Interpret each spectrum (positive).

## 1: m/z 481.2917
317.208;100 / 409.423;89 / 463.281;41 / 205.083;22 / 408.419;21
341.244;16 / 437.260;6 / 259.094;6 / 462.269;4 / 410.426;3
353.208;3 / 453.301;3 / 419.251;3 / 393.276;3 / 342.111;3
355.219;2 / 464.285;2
No confident match or formula. tR 5.5 min.

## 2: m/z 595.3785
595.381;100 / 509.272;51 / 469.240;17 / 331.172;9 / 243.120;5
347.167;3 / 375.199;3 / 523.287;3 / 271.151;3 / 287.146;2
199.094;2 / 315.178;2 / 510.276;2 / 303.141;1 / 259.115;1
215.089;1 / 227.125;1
Likely formula C31H56O9 ([M+Na]+, ion C31H56NaO9+). Likely class: Benzene and substituted derivatives. tR 5.7 min.
Possible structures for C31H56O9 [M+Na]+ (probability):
- CCCCCCC(C)(C)c1ccc(OCCOCCOCCOCCOCCOCCOCCOCCO)cc1 24%
- CCC(C)(C)CC(C)(C)c1ccc(OCCOCCOCCOCCOCCOCCOCCOCCO)cc1 (in silico) 4%
- CCC(C)CCC(CC)c1ccc(OCCOCCOCCOCCOCCOCCOCCOCCO)cc1 3%
- not listed 69%
Peak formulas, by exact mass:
- 595.381: precursor
- 523.287: C26H44NaO9+ loss of C5H12
- 509.272: C25H42NaO9+ loss of C6H14
- 469.240: C22H38NaO9+
- 375.199: C16H32NaO8+
- 347.167: C14H28NaO8+
- 331.172: C14H28NaO7+
- 287.146: C12H24NaO6+
- 271.151: C12H24NaO5+
- 243.120: C10H20NaO5+
- 199.094: C8H16NaO4+

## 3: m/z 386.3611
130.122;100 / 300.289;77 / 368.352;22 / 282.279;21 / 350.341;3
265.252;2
Likely formula C23H47NO3 ([M+H]+, ion C23H48NO3+). tR 5.6 min.
Peak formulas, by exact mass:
- 368.352: C23H46NO2+ loss of H2O
- 300.289: C18H38NO2+ loss of C5H10O
- 282.279: C18H36NO+
- 130.122: C7H16NO+

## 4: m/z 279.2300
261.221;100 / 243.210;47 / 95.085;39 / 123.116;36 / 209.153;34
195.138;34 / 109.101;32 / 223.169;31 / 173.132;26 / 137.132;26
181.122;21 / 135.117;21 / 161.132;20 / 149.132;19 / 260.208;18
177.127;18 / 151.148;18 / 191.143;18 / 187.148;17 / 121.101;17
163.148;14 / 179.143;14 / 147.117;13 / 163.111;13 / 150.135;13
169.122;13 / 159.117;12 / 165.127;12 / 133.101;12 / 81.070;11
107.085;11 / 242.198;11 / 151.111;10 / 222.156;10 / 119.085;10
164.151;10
Composition C18H31O2+; not identified further. tR 5.5 min.
Peak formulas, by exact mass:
- 261.221: C18H29O+ loss of H2O
- 243.210: C18H27+ loss of 2 H2O
- 223.169: C14H23O2+ loss of C4H8
- 209.153: C13H21O2+ loss of C5H10
- 195.138: C12H19O2+ loss of C6H12
- 191.143: C13H19O+ loss of C5H12O
- 181.122: C11H17O2+ loss of C7H14
- 179.143: C12H19O+
- 177.127: C12H17O+
- 169.122: C10H17O2+
- 165.127: C11H17O+
- 163.148: C12H19+
- 163.111: C11H15O+
- 161.132: C12H17+
- 151.148: C11H19+
- 151.111: C10H15O+
- 149.132: C11H17+
- 147.117: C11H15+
- 137.132: C10H17+
- 135.117: C10H15+
- 133.101: C10H13+
- 123.116: C9H15+
- 121.101: C9H13+
- 119.085: C9H11+
- 109.101: C8H13+
- 107.085: C8H11+
- 95.085: C7H11+
- 81.070: C6H9+

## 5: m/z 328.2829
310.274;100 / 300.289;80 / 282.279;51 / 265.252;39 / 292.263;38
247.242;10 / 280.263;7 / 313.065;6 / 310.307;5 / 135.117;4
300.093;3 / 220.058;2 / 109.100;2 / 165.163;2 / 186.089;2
Composition C19H38NO3+; not identified further. tR 5.4 min.
Peak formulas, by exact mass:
- 310.274: C19H36NO2+ loss of H2O
- 300.289: C18H38NO2+ loss of CO
- 292.263: C19H34NO+ loss of 2 H2O
- 282.279: C18H36NO+ loss of CH2O2
- 280.263: C18H34NO+ loss of CH4O2
- 265.252: C18H33O+ loss of CH5NO2
- 247.242: C18H31+ loss of CH7NO3
- 135.117: C10H15+

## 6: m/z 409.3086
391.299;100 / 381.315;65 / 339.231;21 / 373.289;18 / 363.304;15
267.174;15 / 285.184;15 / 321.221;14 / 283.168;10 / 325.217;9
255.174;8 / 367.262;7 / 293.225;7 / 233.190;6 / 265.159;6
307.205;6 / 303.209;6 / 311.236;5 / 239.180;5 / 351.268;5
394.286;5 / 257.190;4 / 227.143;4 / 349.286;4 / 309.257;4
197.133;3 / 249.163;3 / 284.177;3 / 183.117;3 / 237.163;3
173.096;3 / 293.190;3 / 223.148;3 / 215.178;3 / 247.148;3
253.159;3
Ion formula probably C28H41O2+. Likely class: Steroids and steroid derivatives. tR 6.0 min.
Peak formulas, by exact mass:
- 391.299: C28H39O+ loss of H2O
- 381.315: C27H41O+ loss of CO
- 373.289: C28H37+ loss of 2 H2O
- 367.262: C25H35O2+ loss of C3H6
- 363.304: C27H39+ loss of CH2O2
- 351.268: C25H35O+ loss of C3H6O
- 339.231: C23H31O2+ loss of C5H10
- 325.217: C22H29O2+ loss of C6H12
- 321.221: C23H29O+ loss of C5H12O
- 311.236: C22H31O+ loss of C6H10O
- 307.205: C22H27O+
- 293.225: C22H29+
- 285.184: C19H25O2+
- 283.168: C19H23O2+
- 267.174: C19H23O+
- 265.159: C19H21O+
- 257.190: C18H25O+
- 255.174: C18H23O+
- 239.180: C18H23+
- 233.190: C16H25O+

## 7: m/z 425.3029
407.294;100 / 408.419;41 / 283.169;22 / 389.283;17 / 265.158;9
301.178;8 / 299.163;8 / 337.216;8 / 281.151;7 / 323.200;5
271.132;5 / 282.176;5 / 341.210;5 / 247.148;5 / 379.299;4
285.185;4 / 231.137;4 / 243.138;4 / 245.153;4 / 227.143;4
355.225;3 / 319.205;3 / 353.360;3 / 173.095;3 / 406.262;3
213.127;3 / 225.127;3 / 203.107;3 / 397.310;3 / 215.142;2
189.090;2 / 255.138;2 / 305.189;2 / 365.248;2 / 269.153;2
Composition C28H41O3+; not identified further. tR 5.5 min.
Peak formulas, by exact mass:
- 407.294: C28H39O2+ loss of H2O
- 389.283: C28H37O+ loss of 2 H2O
- 379.299: C27H39O+ loss of CH2O2
- 341.210: C22H29O3+ loss of C6H12
- 337.216: C23H29O2+ loss of C5H12O
- 323.200: C22H27O2+
- 299.163: C19H23O3+
- 285.185: C19H25O2+
- 283.169: C19H23O2+
- 271.132: C17H19O3+
- 265.158: C19H21O+
- 231.137: C15H19O2+

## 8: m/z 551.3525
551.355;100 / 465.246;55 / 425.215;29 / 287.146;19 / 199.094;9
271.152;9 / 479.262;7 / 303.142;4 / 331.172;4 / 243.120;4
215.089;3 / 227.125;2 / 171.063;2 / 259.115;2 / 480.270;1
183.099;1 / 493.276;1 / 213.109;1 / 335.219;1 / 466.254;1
Likely formula C29H52O8 ([M+Na]+, ion C29H52NaO8+). Likely class: Benzene and substituted derivatives. tR 5.7 min.
Possible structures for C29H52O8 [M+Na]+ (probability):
- CCCCCCC(C)(C)c1ccc(OCCOCCOCCOCCOCCOCCOCCO)cc1 30%
- CCC(C)(C)CC(C)(C)c1ccc(OCCOCCOCCOCCOCCOCCOCCO)cc1 (in silico) 6%
- not listed 64%
Peak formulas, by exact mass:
- 551.355: precursor
- 479.262: C24H40NaO8+ loss of C5H12
- 465.246: C23H38NaO8+ loss of C6H14
- 425.215: C20H34NaO8+
- 331.172: C14H28NaO7+
- 303.142: C12H24NaO7+
- 287.146: C12H24NaO6+
- 271.152: C12H24NaO5+
- 243.120: C10H20NaO5+
- 227.125: C10H20NaO4+
- 215.089: C8H16NaO5+
- 199.094: C8H16NaO4+

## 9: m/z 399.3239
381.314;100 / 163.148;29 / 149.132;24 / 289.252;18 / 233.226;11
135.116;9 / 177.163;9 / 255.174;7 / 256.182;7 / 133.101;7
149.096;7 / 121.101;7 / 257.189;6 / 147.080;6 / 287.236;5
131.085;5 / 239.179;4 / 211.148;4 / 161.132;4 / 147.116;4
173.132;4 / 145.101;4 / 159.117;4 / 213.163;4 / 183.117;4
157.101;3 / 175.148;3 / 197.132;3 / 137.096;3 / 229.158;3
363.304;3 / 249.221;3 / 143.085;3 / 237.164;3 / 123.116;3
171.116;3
Composition C27H43O2+; not identified further. tR 5.6 min.
Peak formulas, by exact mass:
- 381.314: C27H41O+ loss of H2O
- 289.252: C20H33O+
- 287.236: C20H31O+
- 257.189: C18H25O+
- 255.174: C18H23O+
- 239.179: C18H23+
- 233.226: C17H29+
- 211.148: C16H19+
- 177.163: C13H21+
- 163.148: C12H19+
- 161.132: C12H17+
- 149.132: C11H17+
- 149.096: C10H13O+
- 147.116: C11H15+
- 147.080: C10H11O+
- 135.116: C10H15+
- 133.101: C10H13+
- 131.085: C10H11+
- 121.101: C9H13+

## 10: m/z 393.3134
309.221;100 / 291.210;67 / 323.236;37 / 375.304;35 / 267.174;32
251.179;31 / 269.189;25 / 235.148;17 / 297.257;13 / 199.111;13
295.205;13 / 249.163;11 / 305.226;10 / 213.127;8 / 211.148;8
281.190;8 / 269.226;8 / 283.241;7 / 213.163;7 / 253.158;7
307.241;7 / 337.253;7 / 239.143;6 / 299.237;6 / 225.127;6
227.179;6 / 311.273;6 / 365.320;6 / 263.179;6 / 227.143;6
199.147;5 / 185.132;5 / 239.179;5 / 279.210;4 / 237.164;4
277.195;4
Composition C28H41O+; not identified further. Likely class: Steroids and steroid derivatives. tR 5.5 min.
Peak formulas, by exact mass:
- 375.304: C28H39+ loss of H2O
- 365.320: C27H41+ loss of CO
- 337.253: C24H33O+ loss of C4H8
- 323.236: C23H31O+ loss of C5H10
- 311.273: C23H35+ loss of C5H6O
- 309.221: C22H29O+ loss of C6H12
- 307.241: C23H31+ loss of C5H10O
- 305.226: C23H29+ loss of C5H12O
- 299.237: C21H31O+ loss of C7H10
- 297.257: C22H33+ loss of C6H8O
- 295.205: C21H27O+ loss of C7H14
- 291.210: C22H27+
- 283.241: C21H31+
- 281.190: C20H25O+
- 279.210: C21H27+
- 277.195: C21H25+
- 269.226: C20H29+
- 269.189: C19H25O+
- 267.174: C19H23O+
- 263.179: C20H23+
- 253.158: C18H21O+
- 251.179: C19H23+
- 249.163: C19H21+
- 239.179: C18H23+
- 239.143: C17H19O+
- 237.164: C18H21+
- 235.148: C18H19+
- 227.179: C17H23+
- 227.143: C16H19O+
- 225.127: C16H17O+
- 213.163: C16H21+
- 213.127: C15H17O+
- 211.148: C16H19+
- 199.147: C15H19+
- 199.111: C14H15O+
- 185.132: C14H17+

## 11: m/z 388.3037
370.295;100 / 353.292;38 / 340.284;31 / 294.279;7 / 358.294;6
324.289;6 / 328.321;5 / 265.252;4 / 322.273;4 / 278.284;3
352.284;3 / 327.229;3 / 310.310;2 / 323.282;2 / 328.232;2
Composition C21H42NO5+; not identified further. tR 5.5 min.
Peak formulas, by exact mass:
- 370.295: C21H40NO4+ loss of H2O
- 358.294: C20H40NO4+ loss of CH2O
- 340.284: C20H38NO3+ loss of CH4O2
- 324.289: C20H38NO2+ loss of CH2O2 + H2O
- 322.273: C20H36NO2+ loss of CH6O3
- 294.279: C19H36NO+ loss of C2H6O4
- 265.252: C18H33O+

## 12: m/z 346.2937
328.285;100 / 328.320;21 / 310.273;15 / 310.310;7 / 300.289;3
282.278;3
Likely formula C19H39NO4 ([M+H]+, ion C19H40NO4+). tR 5.4 min.
Peak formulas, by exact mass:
- 328.285: C19H38NO3+ loss of H2O
- 310.273: C19H36NO2+ loss of 2 H2O

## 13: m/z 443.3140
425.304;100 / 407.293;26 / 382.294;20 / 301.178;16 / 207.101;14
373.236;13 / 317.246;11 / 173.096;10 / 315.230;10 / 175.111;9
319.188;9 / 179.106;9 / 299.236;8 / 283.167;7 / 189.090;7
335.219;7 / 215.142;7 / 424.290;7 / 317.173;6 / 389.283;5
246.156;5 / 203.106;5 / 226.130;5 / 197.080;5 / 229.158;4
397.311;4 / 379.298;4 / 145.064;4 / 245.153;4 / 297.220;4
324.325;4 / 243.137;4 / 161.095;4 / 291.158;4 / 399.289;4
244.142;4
Composition C28H43O4+; not identified further. tR 5.4 min.
Peak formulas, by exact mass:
- 425.304: C28H41O3+ loss of H2O
- 407.293: C28H39O2+ loss of 2 H2O
- 389.283: C28H37O+ loss of 3 H2O
- 379.298: C27H39O+ loss of CH2O2 + H2O
- 373.236: C23H33O4+ loss of C5H10
- 317.246: C21H33O2+
- 301.178: C19H25O3+
- 299.236: C21H31O+
- 245.153: C16H21O2+
- 229.158: C16H21O+
- 215.142: C15H19O+
- 207.101: C12H15O3+
- 203.106: C13H15O2+
- 197.080: C10H13O4+
- 189.090: C12H13O2+
- 179.106: C11H15O2+
- 175.111: C12H15O+
- 173.096: C12H13O+
- 145.064: C10H9O+

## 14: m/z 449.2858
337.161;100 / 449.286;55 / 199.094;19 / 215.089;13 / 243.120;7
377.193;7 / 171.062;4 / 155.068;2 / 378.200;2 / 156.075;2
Likely formula C24H42O6 ([M+Na]+, ion C24H42NaO6+). Likely class: Benzene and substituted derivatives. tR 5.3 min.
Possible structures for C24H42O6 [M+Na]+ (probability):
- CC(C)(C)CC(C)(C)c1ccc(OCCOCCOCCOCCOCCO)cc1 47%
- not listed 53%
Peak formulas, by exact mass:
- 449.286: precursor
- 377.193: C19H30NaO6+ loss of C5H12
- 337.161: C16H26NaO6+
- 243.120: C10H20NaO5+
- 215.089: C8H16NaO5+
- 199.094: C8H16NaO4+

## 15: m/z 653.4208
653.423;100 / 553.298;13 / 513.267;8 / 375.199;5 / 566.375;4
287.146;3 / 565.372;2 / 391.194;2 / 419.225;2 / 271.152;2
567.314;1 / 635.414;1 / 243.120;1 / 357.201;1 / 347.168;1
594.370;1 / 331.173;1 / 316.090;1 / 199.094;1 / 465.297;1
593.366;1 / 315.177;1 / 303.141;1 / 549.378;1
No annotation. tR 5.9 min.

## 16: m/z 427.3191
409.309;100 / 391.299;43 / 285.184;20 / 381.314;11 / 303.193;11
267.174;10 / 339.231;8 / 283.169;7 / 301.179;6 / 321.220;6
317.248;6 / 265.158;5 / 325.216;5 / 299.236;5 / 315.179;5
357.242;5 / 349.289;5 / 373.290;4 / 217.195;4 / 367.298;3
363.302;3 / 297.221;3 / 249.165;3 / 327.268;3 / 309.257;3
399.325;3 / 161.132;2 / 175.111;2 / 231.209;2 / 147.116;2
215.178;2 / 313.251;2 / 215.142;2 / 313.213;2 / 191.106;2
Composition C28H43O3+; not identified further. Likely class: Steroids and steroid derivatives. tR 6.0 min.
Peak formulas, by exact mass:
- 409.309: C28H41O2+ loss of H2O
- 391.299: C28H39O+ loss of 2 H2O
- 381.314: C27H41O+ loss of CH2O2
- 357.242: C23H33O3+ loss of C5H10
- 349.289: C26H37+ loss of C2H6O3
- 339.231: C23H31O2+ loss of C5H12O
- 325.216: C22H29O2+
- 301.179: C19H25O3+
- 299.236: C21H31O+
- 285.184: C19H25O2+
- 283.169: C19H23O2+
- 267.174: C19H23O+

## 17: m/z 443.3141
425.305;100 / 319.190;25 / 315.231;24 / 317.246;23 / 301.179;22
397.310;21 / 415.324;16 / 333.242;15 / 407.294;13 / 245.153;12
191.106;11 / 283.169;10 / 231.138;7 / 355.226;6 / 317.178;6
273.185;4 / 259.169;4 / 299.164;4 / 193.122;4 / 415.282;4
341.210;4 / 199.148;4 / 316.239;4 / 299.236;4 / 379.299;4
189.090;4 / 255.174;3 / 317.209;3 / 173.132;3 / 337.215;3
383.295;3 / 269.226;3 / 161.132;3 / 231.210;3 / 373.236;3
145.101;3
Composition C28H43O4+; not identified further. tR 5.8 min.
Peak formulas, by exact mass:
- 425.305: C28H41O3+ loss of H2O
- 407.294: C28H39O2+ loss of 2 H2O
- 397.310: C27H41O2+ loss of CH2O2
- 355.226: C23H31O3+ loss of C5H12O
- 333.242: C21H33O3+
- 319.190: C19H27O4+
- 317.246: C21H33O2+
- 315.231: C21H31O2+
- 301.179: C19H25O3+
- 299.164: C19H23O3+
- 283.169: C19H23O2+
- 273.185: C18H25O2+
- 259.169: C17H23O2+
- 245.153: C16H21O2+
- 231.138: C15H19O2+
- 193.122: C12H17O2+
- 191.106: C12H15O2+

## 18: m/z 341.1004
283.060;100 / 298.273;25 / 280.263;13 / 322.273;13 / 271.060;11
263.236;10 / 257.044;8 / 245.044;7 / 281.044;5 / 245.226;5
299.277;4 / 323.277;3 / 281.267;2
Composition C19H17O6+; not identified further. tR 6.0 min.
Peak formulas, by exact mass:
- 283.060: C16H11O5+ loss of C3H6O
- 281.044: C16H9O5+ loss of C3H8O
- 271.060: C15H11O5+ loss of C4H6O
- 257.044: C14H9O5+ loss of C5H8O
- 245.044: C13H9O5+ loss of C6H8O

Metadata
Species: Aspergillus sp. 3G and Phellinus noxius
MS platform: LTQ Orbitrap Elite
Study design: Aspergillus strain 3G was cocultured with the wood-rotting fungus Phellinus noxius and the extract was analysed by LC-MS/MS. The dataset supports molecular networking, with fellutamides as a keyword of interest.
Preparation in this study: Coculture extract analysed by LC-MS/MS on an LTQ Orbitrap Elite in positive mode.
Strain: 3G
Method: positive mode, LTQ Orbitrap Elite
Treatment: co-culture with Phellinus noxius
Project: Aspergillus 3G cocultured with Phellinus noxius
